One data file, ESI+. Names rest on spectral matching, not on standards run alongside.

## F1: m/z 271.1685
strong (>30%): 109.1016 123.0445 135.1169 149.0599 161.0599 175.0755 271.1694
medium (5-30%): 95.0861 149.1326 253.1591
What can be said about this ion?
Ion formula C18H23O2+; adduct and structure open.
Candidates, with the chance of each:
- 4-hydroxy-17beta-estradiol, CC12CCC3c4ccc(O)c(O)c4CCC3C1CCC2O as [M+H-H2O]+: 0.12
- 2-hydroxy-17beta-estradiol, CC12CCC3c4cc(O)c(O)cc4CCC3C1CCC2O as [M+H-H2O]+: 0.10
- CC12CCCC1C1CCC3=CC(=O)C(=O)C=C3C1CC2 as [M+H]+ (in silico): 0.07
- CC12CCCC1C1CCC3=C(C=CC(=O)C3=O)C1CC2 as [M+H]+ (in silico): 0.04
- CC12CCCC1C1CCc3cc(O)c4c(c3C1CC2)O4 as [M+H]+: 0.04
- other: 0.63
Assigned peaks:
- m/z 271.1694 precursor
- m/z 253.1591 C18H21O+ (loss of H2O)
- m/z 175.0755 C11H11O2+ (loss of C7H12)
- m/z 161.0599 C10H9O2+
- m/z 149.1326 C11H17+
- m/z 149.0599 C9H9O2+
- m/z 135.1169 C10H15+
- m/z 123.0445 C7H7O2+
- m/z 109.1016 C8H13+
- m/z 95.0861 C7H11+

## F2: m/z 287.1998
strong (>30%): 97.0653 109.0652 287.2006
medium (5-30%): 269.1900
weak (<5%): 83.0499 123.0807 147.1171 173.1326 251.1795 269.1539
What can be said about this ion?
4-Androstene-3,17-dione, C19H26O2, [M+H]+, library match (level 2). SMILES CC12CCC3C(CCC4=CC(=O)CCC43C)C1CCC2=O. Compound class: Lipids and lipid-like molecules / Steroids and steroid derivatives.
Assigned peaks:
- m/z 287.2006 precursor
- m/z 269.1900 C19H25O+ (loss of H2O)
- m/z 251.1795 C19H23+ (loss of 2 H2O)
- m/z 173.1326 C13H17+
- m/z 147.1171 C11H15+
- m/z 123.0807 C8H11O+
- m/z 109.0652 C7H9O+
- m/z 97.0653 C6H9O+
- m/z 83.0499 C5H7O+

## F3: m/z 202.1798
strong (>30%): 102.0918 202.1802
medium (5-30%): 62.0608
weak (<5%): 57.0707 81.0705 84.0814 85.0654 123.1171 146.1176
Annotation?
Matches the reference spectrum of 4-Hydroxy-1-(2-hydroxyethyl)-2,2,6,6-tetramethylpiperidine. Formula C11H23NO2, ion [M+H]+, structure CC1(C)CC(O)CC(C)(C)N1CCO. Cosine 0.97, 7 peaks.
Assigned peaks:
- m/z 202.1802 precursor
- m/z 146.1176 C7H16NO2+ (loss of C4H8)
- m/z 123.1171 C9H15+ (loss of C2H9NO2)
- m/z 102.0918 C5H12NO+
- m/z 85.0654 C5H9O+
- m/z 84.0814 C5H10N+ tetrahydropyridinium (piperidine type)
- m/z 81.0705 C6H9+
- m/z 62.0608 C2H8NO+

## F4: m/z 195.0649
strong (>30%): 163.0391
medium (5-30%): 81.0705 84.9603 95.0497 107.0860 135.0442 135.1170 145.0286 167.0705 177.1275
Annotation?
C10H11O4+; most likely C10H10O4 as [M+H]+. No structure assigned.
Assigned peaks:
- m/z 167.0705 C9H11O3+ (loss of CO)
- m/z 163.0391 C9H7O3+ (loss of CH4O)
- m/z 145.0286 C9H5O2+ (loss of CH6O2)
- m/z 135.0442 C8H7O2+ (loss of C2H4O2)
- m/z 107.0860 C8H11+ (loss of C2O4)
- m/z 95.0497 C6H7O+
- m/z 81.0705 C6H9+

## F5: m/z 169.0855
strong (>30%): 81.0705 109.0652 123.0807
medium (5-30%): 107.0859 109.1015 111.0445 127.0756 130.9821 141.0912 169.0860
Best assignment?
C9H13O3+; most likely C9H12O3 as [M+H]+. No structure assigned.
Candidates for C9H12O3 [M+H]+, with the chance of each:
- 3-methyl-2-(3-oxobutyl)-2H-furan-5-one, CC(=O)CCC1OC(=O)C=C1C: 0.18
- 3,5-dimethyl-5-(2-oxopropyl)furan-2-one, CC(=O)CC1(C)C=C(C)C(=O)O1: 0.14
- CC(=O)CCC1=C(C)COC1=O (in silico): 0.07
- CC(=O)CC1OC(=O)C(C)=C1C (in silico): 0.03
- other: 0.58
Assigned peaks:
- m/z 169.0860 precursor
- m/z 141.0912 C8H13O2+ (loss of CO)
- m/z 127.0756 C7H11O2+ (loss of C2H2O)
- m/z 123.0807 C8H11O+ (loss of CH2O2)
- m/z 111.0445 C6H7O2+ (loss of C3H6O)
- m/z 109.0652 C7H9O+ (loss of C2H4O2)
- m/z 107.0859 C8H11+ (loss of CH2O3)
- m/z 81.0705 C6H9+ (loss of C3H4O3)

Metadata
Instrument: Q Exactive
Preparation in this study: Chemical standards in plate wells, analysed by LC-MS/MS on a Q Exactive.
Run details: method: Q Exactive, re-run after instrument repair; run type: standard; material: chemical standards (plate 2)
Data set: MSMS-Chooser - GNPS00002 CORRECT
